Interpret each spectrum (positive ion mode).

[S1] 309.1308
109.0652 [2] (C7H9O+)
125.0961 [2] (C8H13O+)
189.0524 [2] (C9H10NaO3+)
219.0626 [2] (C10H12NaO4+ (C4H10O2 lost))
234.0862 [34] (C11H15NaO4+•)
235.0895 [4]
279.1201 [3] (C13H20NaO5+ (CH2O lost))
309.1308 [100] (precursor)
Call: Ion C14H22NaO6+, likely [M+Na]+ of C14H22O6; structure open. Estimated probability 0.96. RT = 157 s.
Ranked candidates for C14H22O6 [M+Na]+: COc1cc(CCCO)cc(OC)c1OC(CO)CO 0.48; something else 0.52

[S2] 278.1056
76.0221 [13] (C2H6NS+)
85.0653 [30] (C5H9O+)
93.0703 [21] (C7H9+)
122.0272 [100] (C3H8NO2S+)
132.0113 [17] (C4H6NO2S+)
139.0754 [64] (C8H11O2+)
157.0860 [50] (C8H13O3+)
189.0580 [51] (C8H13O3S+ (C3H7NO2 lost))
260.0951 [27] (C11H18NO4S+ (H2O lost))
278.1052 [20] (precursor)
Call: Ion C11H20NO5S+, likely [M+H]+ of C11H19NO5S; structure open. Likely class: Carboxylic acids and derivatives. Estimated probability 0.97. RT = 130 s

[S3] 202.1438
71.0862 [12]
86.0606 [100] (C4H8NO+)
87.0446 [7] (C4H7O2+)
87.0639 [4]
99.0809 [5] (C6H11O+)
104.0711 [17] (C4H10NO2+ (C6H10O lost))
121.1013 [4]
184.1333 [6]
Call: Formula C10H19NO3, ion [M+H]+. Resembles GABA-C6:0 (C(CCNC(=O)CCCCC)C(=O)O) but not peak for peak; possibly an isomer. RT = 176 s

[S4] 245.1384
55.0551 [25] (C4H7+)
83.0862 [24] (C6H11+)
97.1017 [90] (C7H13+)
107.0859 [26] (C8H11+)
124.0872 [29]
125.0964 [100] (C8H13O+)
171.1016 [34] (C9H15O3+ (C3H6O2 lost))
189.1122 [63] (C9H17O4+ (C3H4O lost))
227.1279 [27] (C12H19O4+ (H2O lost))
245.1385 [68] (precursor)
Call: Ion formula C12H21O5+; adduct and structure open. Estimated probability 0.99. RT = 171 s

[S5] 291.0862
123.0442 [48] (C7H7O2+)
139.0390 [100] (C7H7O3+)
140.0423 [10]
147.0441 [16] (C9H7O2+)
165.0546 [15] (C9H9O3+)
179.0705 [4] (C10H11O3+)
207.0652 [8] (C11H11O4+ (C4H4O2 lost))
291.0859 [4] (precursor)
Call: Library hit: epicatechin; C15H14O6; [M+H]+; Oc1cc(O)c2c(c1)OC(c1ccc(O)c(O)c1)C(O)C2. The isomer 3`,4,4`,5,7-Pentahydroxyflavan (Oc1cc(O)c2c(c1)OC(c1ccc(O)c(O)c1)CC2O) fits about as well. Compound class: Phenylpropanoids and polyketides > Flavonoids. RT = 123 s

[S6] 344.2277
89.0602 [100] (C4H9O2+ (*CCOCCO))
90.0635 [5]
133.0860 [61] (C6H13O3+ (*CCOCCOCCO))
134.0892 [5]
177.1121 [11] (C8H17O4+ (*CCOCCOCCOCCO))
327.2011 [22]
328.2045 [4]
Call: Best structure, with high confidence: heptaethylene glycol, OCCOCCOCCOCCOCCOCCOCCO (C14H30O8, [M+NH4]+). Likely class: Organooxygen compounds. Estimated probability 0.96. RT = 133 s.
Ranked candidates for C14H30O8 [M+NH4]+: heptaethylene glycol, OCCOCCOCCOCCOCCOCCOCCO 0.96; something else 0.04

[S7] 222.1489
87.0446 [46] (C4H7O2+)
113.9640 [5]
136.1121 [90] (C9H14N+ (C4H6O2 lost))
137.1154 [9]
141.9585 [5]
155.9747 [8]
177.9563 [5]
200.9722 [7]
222.1488 [100] (precursor)
Call: Ion formula C13H20NO2+; adduct and structure open. Estimated probability 0.91. RT = 127 s

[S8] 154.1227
55.0551 [12] (C4H7+ (C5H9NO lost))
56.0503 [12] (C3H6N+ (C6H10O lost))
67.0550 [100] (C5H7+ (C4H9NO lost))
72.9378 [43]
81.0705 [17] (C6H9+ (C3H7NO lost))
90.9482 [13]
109.1016 [42] (C8H13+ (CH3NO lost))
113.9640 [95]
131.9744 [27]
154.1227 [19] (precursor)
Call: Ion formula C9H16NO+; adduct and structure open. Estimated probability 0.99. RT = 154 s

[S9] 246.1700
95.0496 [100] (C6H7O+)
99.0444 [31] (C5H7O2+)
109.0651 [12] (C7H9O+)
124.0871 [36]
151.1118 [11] (C10H15O+ (C2H9NO3 lost))
153.0910 [61] (C9H13O2+ (C3H11NO2 lost))
154.0943 [7]
169.1223 [21] (C10H17O2+ (C2H7NO2 lost))
211.1329 [24] (C12H19O3+ (H2O + NH3 lost))
224.9271 [14]
Call: Ion C12H24NO4+, likely [M+NH4]+ of C12H20O4; structure open. Estimated probability 0.97. RT = 126 s

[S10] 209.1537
99.0446 [34] (C5H7O2+)
107.0859 [41] (C8H11+)
121.0650 [41] (C8H9O+ (C5H12O lost))
123.0807 [61] (C8H11O+ (C5H10O lost))
125.0600 [30] (C7H9O2+ (C6H12 lost))
133.1013 [100] (C10H13+ (C3H8O2 lost))
135.0803 [30] (C9H11O+ (C4H10O lost))
137.0961 [57] (C9H13O+ (C4H8O lost))
149.0597 [64]
151.1119 [55] (C10H15O+ (C3H6O lost))
Call: Ion formula C13H21O2+; adduct and structure open. Estimated probability 1.00. RT = 167 s

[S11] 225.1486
85.0289 [89] (C4H5O2+)
90.9772 [31]
107.0859 [19] (C8H11+)
109.1015 [20] (C8H13+)
121.1014 [21] (C9H13+)
123.0807 [23] (C8H11O+)
123.1170 [100] (C9H15+)
149.0962 [25] (C10H13O+ (C3H8O2 lost))
166.0863 [92]
207.1381 [38] (C13H19O2+ (H2O lost))
Call: Ion C13H21O3+, likely [M+H]+ of C13H20O3; structure open. Estimated probability 0.95. RT = 138 s

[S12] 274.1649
57.0343 [5] (C3H5O+)
105.0703 [9] (C8H9+)
133.0649 [62] (C9H9O+)
134.0685 [7]
137.0597 [100] (C8H9O2+)
138.0630 [10]
165.0910 [53] (C10H13O2+)
166.0942 [5]
183.1016 [15] (C10H15O3+ (C3H9NO2 lost))
257.1382 [18] (C13H21O5+ (NH3 lost))
Call: Ion C13H24NO5+, likely [M+NH4]+ of C13H20O5; structure open. Estimated probability 0.99. RT = 144 s.
Ranked candidates for C13H20O5 [M+NH4]+: 2-[4-(3-Hydroxypropyl)-2-methoxyphenoxy]-1,3-propanediol, COc1cc(CCCO)ccc1OC(CO)CO 0.34; something else 0.66

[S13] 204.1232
79.0548 [9] (C6H7+)
81.0705 [20] (C6H9+)
95.0860 [24] (C7H11+)
123.0807 [100] (C8H11O+ (CH7NO3 lost))
124.0840 [10]
141.0910 [39] (C8H13O2+ (CH5NO2 lost))
151.0754 [32] (C9H11O2+ (2 H2O + NH3 lost))
169.0860 [37] (C9H13O3+ (H2O + NH3 lost))
187.0965 [68] (C9H15O4+ (NH3 lost))
188.0999 [9]
Call: Ion formula C9H18NO4+; adduct and structure open. Estimated probability 1.00. RT = 146 s

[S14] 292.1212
71.0862 [17] (C5H11+)
99.0809 [27] (C6H11O+)
107.0859 [24] (C8H11+)
122.0272 [100] (C3H8NO2S+)
135.0805 [29] (C9H11O+)
153.0910 [23] (C9H13O2+)
171.1016 [39] (C9H15O3+)
203.0737 [49] (C9H15O3S+ (C3H7NO2 lost))
274.1107 [21] (C12H20NO4S+ (H2O lost))
292.1212 [16] (precursor)
Call: Ion C12H22NO5S+, likely [M+H]+ of C12H21NO5S; structure open. Likely class: Carboxylic acids and derivatives. Estimated probability 0.99. RT = 168 s

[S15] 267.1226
131.0856 [9] (C10H11+)
157.0649 [4] (C11H9O+)
159.0804 [16] (C11H11O+)
187.0755 [13] (C12H11O2+ (C2H8O3 lost))
189.0911 [6] (C12H13O2+ (C2H6O3 lost))
204.0784 [6]
231.1015 [5] (C14H15O3+ (2 H2O lost))
249.1121 [100] (C14H17O4+ (H2O lost))
250.1155 [19]
267.1205 [5] (precursor)
Call: Ion C14H19O5+, likely [M+H]+ of C14H18O5; structure open. Estimated probability 0.95. RT = 159 s

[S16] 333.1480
86.0065 [19] (C3H4NS+)
97.0112 [19] (C5H5S+)
137.0962 [46] (C9H13O+)
169.0683 [26] (C9H13OS+)
212.1105 [64] (C11H18NOS+)
230.1210 [38] (C11H20NO2S+)
230.1386 [36] (C11H20NO4+)
240.1050 [20] (C12H18NO2S+ (C2H7NO3 lost))
298.1107 [25]
333.1479 [100] (precursor)
Call: Ion C14H25N2O5S+, likely [M+H]+ of C14H24N2O5S; structure open. Likely class: Carboxylic acids and derivatives. Estimated probability 0.91. RT = 172 s.
Ranked candidates for C14H24N2O5S [M+H]+: O=C(O)CCCCCCCC1NC(C(=O)NCC(=O)O)CS1 (in silico) 0.17; something else 0.83

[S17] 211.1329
71.0498 [11] (C4H7O+)
93.0704 [7] (C7H9+)
95.0496 [46] (C6H7O+)
99.0445 [100] (C5H7O2+)
109.0651 [22] (C7H9O+)
135.0805 [14] (C9H11O+ (C3H8O2 lost))
151.1118 [9] (C10H15O+ (C2H4O2 lost))
153.0910 [17] (C9H13O2+ (C3H6O lost))
169.1223 [23] (C10H17O2+ (C2H2O lost))
194.1152 [6]
Call: Ion formula C12H19O3+; adduct and structure open. Estimated probability 1.00. RT = 138 s

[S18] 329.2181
70.0658 [14] (C4H8N+)
99.0446 [17] (C5H7O2+)
127.0756 [24] (C7H11O2+)
137.0962 [13] (C9H13O+)
155.1068 [37] (C9H15O2+)
158.0925 [13] (C6H12N3O2+)
175.1193 [30] (C6H15N4O2+)
209.1173 [15] (C12H17O3+)
267.1589 [12]
329.2183 [100] (precursor)
Call: Ion C15H29N4O4+, likely [M+H]+ of C15H28N4O4; structure open. Likely class: Carboxylic acids and derivatives. Estimated probability 0.91. RT = 168 s

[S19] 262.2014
97.1017 [22] (C7H13+)
109.1015 [96] (C8H13+)
123.0807 [26] (C8H11O+)
125.0964 [23] (C8H13O+)
127.1119 [79] (C8H15O+)
151.1118 [32] (C10H15O+)
191.1431 [21] (C13H19O+ (H9NO3 lost))
209.1537 [72] (C13H21O2+ (2 H2O + NH3 lost))
227.1641 [100] (C13H23O3+ (H2O + NH3 lost))
228.1676 [21]
Call: Ion C13H28NO4+, likely [M+NH4]+ of C13H24O4; structure open. Estimated probability 0.98. RT = 170 s.
Ranked candidates for C13H24O4 [M+NH4]+: CC(=O)CCC(O)C1(C)CCC(C(C)(C)O)O1 0.11; something else 0.89

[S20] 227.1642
71.0499 [29] (C4H7O+)
99.0444 [23] (C5H7O2+)
99.0809 [27] (C6H11O+)
109.1014 [39] (C8H13+)
123.0806 [100] (C8H11O+)
127.1119 [27] (C8H15O+)
133.1013 [45] (C10H13+ (C3H10O3 lost))
151.1118 [63] (C10H15O+ (C3H8O2 lost))
191.1429 [28] (C13H19O+ (2 H2O lost))
209.1536 [48] (C13H21O2+ (H2O lost))
Call: Ion C13H23O3+, likely [M+H]+ of C13H22O3; structure open. Estimated probability 0.99. RT = 162 s

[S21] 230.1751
72.0814 [5] (C4H10N+)
83.0861 [4] (C6H11+)
105.0339 [6] (C7H5O+)
153.0183 [16]
166.1591 [5] (C11H20N+ (CH2O2 + H2O lost))
184.1697 [100] (C11H22NO+ (CH2O2 lost))
185.1730 [16]
230.1751 [10] (precursor)
Call: Ion C12H24NO3+, likely [M+H]+ of C12H23NO3; structure open. Likely class: Carboxylic acids and derivatives. Estimated probability 0.96. RT = 157 s

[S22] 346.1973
72.0815 [100] (C4H10N+)
86.0970 [31] (C5H12N+)
91.8880 [9]
132.1021 [28] (C6H14NO2+)
143.1180 [12] (C7H15N2O+)
169.0971 [21] (C8H13N2O2+)
187.1077 [24] (C8H15N2O3+)
201.1235 [30] (C9H17N2O3+)
215.1024 [30] (C9H15N2O4+)
247.1288 [27] (C10H19N2O5+ (C5H9NO lost))
Call: Ion C15H28N3O6+, likely [M+H]+ of C15H27N3O6; structure open. Likely class: Polypeptides. Estimated probability 0.96. RT = 137 s.
Ranked candidates for C15H27N3O6 [M+H]+: Val-Asp-Ile, CCC(C)C(NC(=O)C(CC(=O)O)NC(=O)C(N)C(C)C)C(=O)O 0.09; Val-Asp-Leu, CC(C)CC(NC(=O)C(CC(=O)O)NC(=O)C(N)C(C)C)C(=O)O 0.07; something else 0.84

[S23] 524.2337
97.0288 [6] (C5H5O2+)
115.0392 [10] (C5H7O3+)
153.0547 [12] (C8H9O3+)
185.0808 [100] (C9H13O4+)
186.0841 [11]
194.0575 [7]
197.0810 [7] (C10H13O4+)
209.0808 [21] (C11H13O4+)
227.0914 [16] (C11H15O5+)
281.1015 [11]
Call: Ion C22H38NO13+, likely [M+NH4]+ of C22H34O13; structure open. Estimated probability 0.97. RT = 134 s

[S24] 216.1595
86.0606 [45] (C4H8NO+)
87.0446 [30] (C4H7O2+)
95.0860 [10] (C7H11+)
98.0604 [7] (C5H8NO+)
130.1227 [16] (C7H16NO+ (C4H6O2 lost))
181.0859 [35]
198.1488 [100] (C11H20NO2+ (H2O lost))
199.0964 [7]
199.1522 [14]
216.1593 [26] (precursor)
Call: Ion C11H22NO3+, likely [M+H]+ of C11H21NO3; structure open. Estimated probability 0.95. RT = 133 s

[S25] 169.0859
79.0549 [42] (C6H7+ (C3H6O3 lost))
81.0705 [54] (C6H9+ (C3H4O3 lost))
95.0860 [90] (C7H11+ (C2H2O3 lost))
97.1016 [22] (C7H13+ (C2O3 lost))
107.0859 [28] (C8H11+ (CH2O3 lost))
109.0651 [35] (C7H9O+ (C2H4O2 lost))
123.0806 [100] (C8H11O+ (CH2O2 lost))
124.1122 [25]
125.0962 [26] (C8H13O+ (CO2 lost))
125.1074 [27]
Call: Ion formula C9H13O3+; adduct and structure open. Estimated probability 1.00. RT = 145 s

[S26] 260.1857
107.0859 [13] (C8H11+)
125.0963 [36] (C8H13O+)
143.1067 [100] (C8H15O2+)
144.1098 [9]
179.1066 [17] (C11H15O2+ (C2H11NO2 lost))
183.1016 [7] (C10H15O3+ (C3H11NO lost))
207.1016 [21]
207.1380 [12] (C13H19O2+ (2 H2O + NH3 lost))
225.1122 [12]
243.1229 [7]
Call: Ion C13H26NO4+, likely [M+NH4]+ of C13H22O4; structure open. Estimated probability 0.92. RT = 167 s

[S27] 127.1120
67.0550 [35] (C5H7+ (C3H8O lost))
69.0706 [44] (C5H9+ (C3H6O lost))
71.0498 [15] (C4H7O+ (C4H8 lost))
81.0705 [18] (C6H9+ (C2H6O lost))
82.0657 [15]
84.9602 [26]
100.0248 [31]
105.0036 [28]
109.0287 [11]
109.1015 [100] (C8H13+ (H2O lost))
Call: Ion formula C8H15O+; adduct and structure open. Estimated probability 1.00. RT = 172 s.
Ranked candidates for C8H14O [M+H]+: sulcatone, CC(=O)CCC=C(C)C 0.32; 5-Octen-2-one, CCC=CCCC(C)=O 0.05; 5-Methyl-5-hepten-2-one, CC=C(C)CCC(C)=O 0.05; something else 0.58

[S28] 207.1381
84.9603 [37]
95.0860 [100] (C7H11+)
99.0445 [40] (C5H7O2+)
119.0858 [28] (C9H11+ (C4H8O2 lost))
123.0807 [96] (C8H11O+ (C5H8O lost))
125.0962 [32] (C8H13O+ (C5H6O lost))
133.1013 [25] (C10H13+ (C3H6O2 lost))
149.0962 [50] (C10H13O+ (C3H6O lost))
151.1117 [30] (C10H15O+ (C3H4O lost))
153.0910 [28] (C9H13O2+ (C4H6 lost))
Call: Ion formula C13H19O2+; adduct and structure open. Estimated probability 1.00. RT = 156 s

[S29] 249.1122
129.0701 [8] (C10H9+)
131.0857 [11] (C10H11+)
157.0648 [5] (C11H9O+ (C3H8O3 lost))
159.0805 [24] (C11H11O+ (C3H6O3 lost))
161.0961 [7] (C11H13O+ (C3H4O3 lost))
187.0755 [18] (C12H11O2+ (C2H6O2 lost))
189.0910 [9] (C12H13O2+ (C2H4O2 lost))
204.0782 [10] (C12H12O3+•)
231.1016 [6] (C14H15O3+ (H2O lost))
249.1121 [100] (precursor)
Call: Ion formula C14H17O4+; adduct and structure open. Estimated probability 1.00. RT = 159 s

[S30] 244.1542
95.0496 [59] (C6H7O+)
99.0445 [100] (C5H7O2+)
109.0651 [41] (C7H9O+)
133.1013 [23] (C10H13+)
135.0805 [58] (C9H11O+)
151.1115 [27] (C10H15O+ (C2H7NO3 lost))
153.0910 [48] (C9H13O2+ (C3H9NO2 lost))
169.1222 [44] (C10H17O2+ (C2H5NO2 lost))
193.1222 [43]
211.1328 [55]
Call: Ion formula C12H22NO4+; adduct and structure open. Estimated probability 0.99. RT = 133 s

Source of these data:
Organism or sample type: Homo sapiens
Mass spectrometer: Q Exactive
Study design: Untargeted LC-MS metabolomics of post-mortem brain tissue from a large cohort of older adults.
Material: brain tissue
Dataset: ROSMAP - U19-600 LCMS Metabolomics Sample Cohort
